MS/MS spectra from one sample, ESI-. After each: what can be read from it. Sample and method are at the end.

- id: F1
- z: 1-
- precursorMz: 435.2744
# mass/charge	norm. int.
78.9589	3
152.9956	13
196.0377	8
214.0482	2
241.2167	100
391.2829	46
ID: Ion formula C25H39O6-; adduct and structure open. Confidence 0.95. Eluted at 5.3 min. Energy setting: 30.
Peaks: m/z 241.2167 C15H29O2- (loss of C10H10O4)

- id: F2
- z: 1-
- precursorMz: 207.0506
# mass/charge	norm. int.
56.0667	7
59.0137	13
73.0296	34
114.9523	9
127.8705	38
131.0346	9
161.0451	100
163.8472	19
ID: Ion formula C7H11O7-; adduct and structure open. Confidence 0.99. Eluted at 5.3 min. Energy setting: 30.
Peaks: m/z 59.0137 C2H3O2- (loss of C5H8O5); m/z 73.0296 C3H5O2- (loss of C4H6O5); m/z 131.0346 C5H7O4- (loss of C2H4O3); m/z 161.0451 C6H9O5- (loss of CH2O2)

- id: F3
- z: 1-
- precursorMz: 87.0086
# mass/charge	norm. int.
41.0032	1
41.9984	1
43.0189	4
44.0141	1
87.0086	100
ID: Ion formula C3H3O3-; adduct and structure open. Confidence 1.00. Eluted at 5.3 min. Energy setting: 30.
Peaks: m/z 41.0032 C2HO- (loss of CH2O2); m/z 43.0189 C2H3O- (loss of CO2); m/z 87.0086 precursor

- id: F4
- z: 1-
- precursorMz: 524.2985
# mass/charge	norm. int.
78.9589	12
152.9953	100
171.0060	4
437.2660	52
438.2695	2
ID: [M-H]- of LPS 18:0, C24H48NO9P; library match, given at the level the spectrum supports. The spectrum gives chain length, not branching or attachment site. Compound class: lysophosphatidylserine. Eluted at 5.4 min. Energy setting: 30.
Peaks: m/z 78.9589 O3P-; m/z 152.9953 C3H6O5P-; m/z 171.0060 C3H8O6P-; m/z 437.2660 C21H42O7P- (loss of C3H5NO2)

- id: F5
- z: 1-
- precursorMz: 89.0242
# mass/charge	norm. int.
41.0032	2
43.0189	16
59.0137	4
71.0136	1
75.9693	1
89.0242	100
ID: Ion formula C3H5O3-; adduct and structure open. Confidence 1.00. Eluted at 5.4 min. Energy setting: 30.
Peaks: m/z 41.0032 C2HO- (loss of CH4O2); m/z 43.0189 C2H3O- (loss of CH2O2); m/z 59.0137 C2H3O2- (loss of CH2O); m/z 71.0136 C3H3O2- (loss of H2O); m/z 89.0242 precursor

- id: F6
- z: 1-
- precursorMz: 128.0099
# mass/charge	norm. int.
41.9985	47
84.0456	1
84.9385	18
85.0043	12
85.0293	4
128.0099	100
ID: Ion formula C3H2N3O3-; adduct and structure open. Confidence 1.00. Eluted at 5.4 min. Energy setting: 30.
Peaks: m/z 41.9985 CNO- (loss of C2H2N2O2); m/z 85.0043 C2HN2O2- (loss of HNCO); m/z 128.0099 precursor

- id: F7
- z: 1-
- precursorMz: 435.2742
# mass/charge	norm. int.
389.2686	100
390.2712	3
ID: Ion formula C25H39O6-; adduct and structure open. Likely class: Steroids and steroid derivatives. Confidence 0.98. Eluted at 5.4 min. Energy setting: 30.
Peaks: m/z 389.2686 C24H37O4- (loss of CH2O2)

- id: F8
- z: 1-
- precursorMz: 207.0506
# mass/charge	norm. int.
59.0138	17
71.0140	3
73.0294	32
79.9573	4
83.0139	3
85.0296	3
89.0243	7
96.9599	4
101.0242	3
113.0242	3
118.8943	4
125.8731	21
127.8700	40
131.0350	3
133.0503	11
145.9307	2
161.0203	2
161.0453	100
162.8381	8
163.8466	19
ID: Ion formula C7H11O7-; adduct and structure open. Confidence 0.99. Eluted at 5.4 min. Energy setting: 30.
Peaks: m/z 59.0138 C2H3O2- (loss of C5H8O5); m/z 73.0294 C3H5O2- (loss of C4H6O5); m/z 89.0243 C3H5O3- (loss of C4H6O4); m/z 133.0503 C5H9O4- (loss of C2H2O3); m/z 161.0453 C6H9O5- (loss of CH2O2)

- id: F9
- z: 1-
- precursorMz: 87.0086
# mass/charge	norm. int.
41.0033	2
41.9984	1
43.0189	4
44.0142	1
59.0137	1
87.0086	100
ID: Ion formula C3H3O3-; adduct and structure open. Confidence 1.00. Eluted at 5.4 min. Energy setting: 30.
Peaks: m/z 41.0033 C2HO- (loss of CH2O2); m/z 43.0189 C2H3O- (loss of CO2); m/z 59.0137 C2H3O2- (loss of CO); m/z 87.0086 precursor

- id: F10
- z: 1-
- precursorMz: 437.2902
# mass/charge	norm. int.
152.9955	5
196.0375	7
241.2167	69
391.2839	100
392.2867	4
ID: Ion formula C25H41O6-; adduct and structure open. Likely class: Steroids and steroid derivatives. Confidence 1.00. Eluted at 5.4 min. Energy setting: 30.
Peaks: m/z 241.2167 C15H29O2- (loss of C10H12O4); m/z 391.2839 C24H39O4- (loss of CH2O2)

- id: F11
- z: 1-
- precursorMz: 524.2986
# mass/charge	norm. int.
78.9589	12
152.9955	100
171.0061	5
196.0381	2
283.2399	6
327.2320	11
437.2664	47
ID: Ion formula C24H47NO9P-; adduct and structure open. Likely class: Glycerophospholipids. Confidence 1.00. Eluted at 5.4 min. Energy setting: 30.
Peaks: m/z 78.9589 O3P-; m/z 152.9955 C3H6O5P-; m/z 171.0061 C3H8O6P-; m/z 327.2320 C22H31O2- (loss of C2H16NO7P); m/z 437.2664 C21H42O7P- (loss of C3H5NO2)

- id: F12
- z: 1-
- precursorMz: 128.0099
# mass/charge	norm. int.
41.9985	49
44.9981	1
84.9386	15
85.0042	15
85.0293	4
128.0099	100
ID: Ion formula C3H2N3O3-; adduct and structure open. Confidence 1.00. Eluted at 5.4 min. Energy setting: 30.
Peaks: m/z 41.9985 CNO- (loss of C2H2N2O2); m/z 85.0042 C2HN2O2- (loss of HNCO); m/z 128.0099 precursor

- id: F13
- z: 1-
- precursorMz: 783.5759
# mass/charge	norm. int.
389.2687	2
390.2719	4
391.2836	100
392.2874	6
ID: Ion formula C48H79O8-; adduct and structure open. Likely class: Steroids and steroid derivatives. Confidence 0.98. Eluted at 5.4 min. Energy setting: 30.
Peaks: m/z 391.2836 C24H39O4-

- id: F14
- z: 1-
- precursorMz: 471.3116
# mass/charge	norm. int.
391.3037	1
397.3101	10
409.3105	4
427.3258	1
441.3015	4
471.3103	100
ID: C29H43O5-; most likely C29H44O5 as [M-H]-. No structure assigned. Likely class: Prenol lipids. Confidence 0.99. Eluted at 5.4 min. Energy setting: 30.
Chance of each structure for C29H44O5 [M-H]-: CC(=CCCC(C)C1CCC2(C)C3CCC45OCC3(C(=O)CC12C)C4CCC(O)C5C)C(=O)O 0.11; none of these 0.89
Peaks: m/z 397.3101 C27H41O2- (loss of C2H2O3); m/z 409.3105 C28H41O2- (loss of CH2O3); m/z 471.3103 precursor

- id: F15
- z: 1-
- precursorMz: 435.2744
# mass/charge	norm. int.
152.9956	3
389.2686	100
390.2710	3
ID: Ion formula C25H39O6-; adduct and structure open. Likely class: Steroids and steroid derivatives. Confidence 1.00. Eluted at 5.5 min. Energy setting: 30.
Peaks: m/z 389.2686 C24H37O4- (loss of CH2O2)

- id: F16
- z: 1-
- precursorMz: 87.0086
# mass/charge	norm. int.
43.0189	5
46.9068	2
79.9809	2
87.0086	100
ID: Ion formula C3H3O3-; adduct and structure open. Confidence 1.00. Eluted at 5.5 min. Energy setting: 30.
Peaks: m/z 43.0189 C2H3O- (loss of CO2); m/z 87.0086 precursor

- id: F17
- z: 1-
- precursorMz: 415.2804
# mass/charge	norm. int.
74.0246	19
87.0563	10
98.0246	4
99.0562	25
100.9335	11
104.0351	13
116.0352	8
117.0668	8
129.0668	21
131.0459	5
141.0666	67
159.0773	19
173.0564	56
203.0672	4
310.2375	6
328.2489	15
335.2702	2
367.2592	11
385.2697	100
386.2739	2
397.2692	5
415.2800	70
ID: C21H39N2O6-; most likely C21H40N2O6 as [M-H]-. No structure assigned. Likely class: Carboxylic acids and derivatives. Confidence 1.00. Eluted at 5.5 min. Energy setting: 30.
Chance of each structure for C21H40N2O6 [M-H]-: CCCCCCCCCCCCCC(O)CC(=O)NCC(=O)NC(CO)C(=O)O (in silico) 0.15; CC(C)CCCCCCCCCCC(O)CC(=O)NCC(=O)NC(CO)C(=O)O (in silico) 0.03; none of these 0.82
Peaks: m/z 74.0246 C2H4NO2-; m/z 87.0563 C3H7N2O-; m/z 99.0562 C4H7N2O-; m/z 104.0351 C3H6NO3-; m/z 116.0352 C4H6NO3-; m/z 117.0668 C4H9N2O2-; m/z 129.0668 C5H9N2O2-; m/z 131.0459 C4H7N2O3-; m/z 141.0666 C6H9N2O2-; m/z 159.0773 C6H11N2O3-; m/z 173.0564 C6H9N2O4-; m/z 203.0672 C7H11N2O5-; m/z 310.2375 C18H32NO3- (loss of C3H7NO3); m/z 328.2489 C18H34NO4- (loss of C3H5NO2); m/z 367.2592 C20H35N2O4- (loss of CH4O2); m/z 385.2697 C20H37N2O5- (loss of CH2O); m/z 397.2692 C21H37N2O5- (loss of H2O); m/z 415.2800 precursor

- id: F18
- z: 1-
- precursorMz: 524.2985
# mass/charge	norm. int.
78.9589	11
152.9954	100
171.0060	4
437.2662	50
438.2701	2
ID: LPS 18:0, C24H48NO9P, [M-H]- (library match). Class: lysophosphatidylserine. Eluted at 5.5 min. Energy setting: 30.
Peaks: m/z 78.9589 O3P-; m/z 152.9954 C3H6O5P-; m/z 171.0060 C3H8O6P-; m/z 437.2662 C21H42O7P- (loss of C3H5NO2)

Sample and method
Organism or sample type: Mus musculus
Acquired on: Thermo Orbitrap Exploris 120
Time: 8 weeks
Dose: 12 mg/kg
Treatment: sodium fluoride (gavage)
Material: ileal contents
Strain: C57BL/6J
Extract: 80% methanol-water
Title: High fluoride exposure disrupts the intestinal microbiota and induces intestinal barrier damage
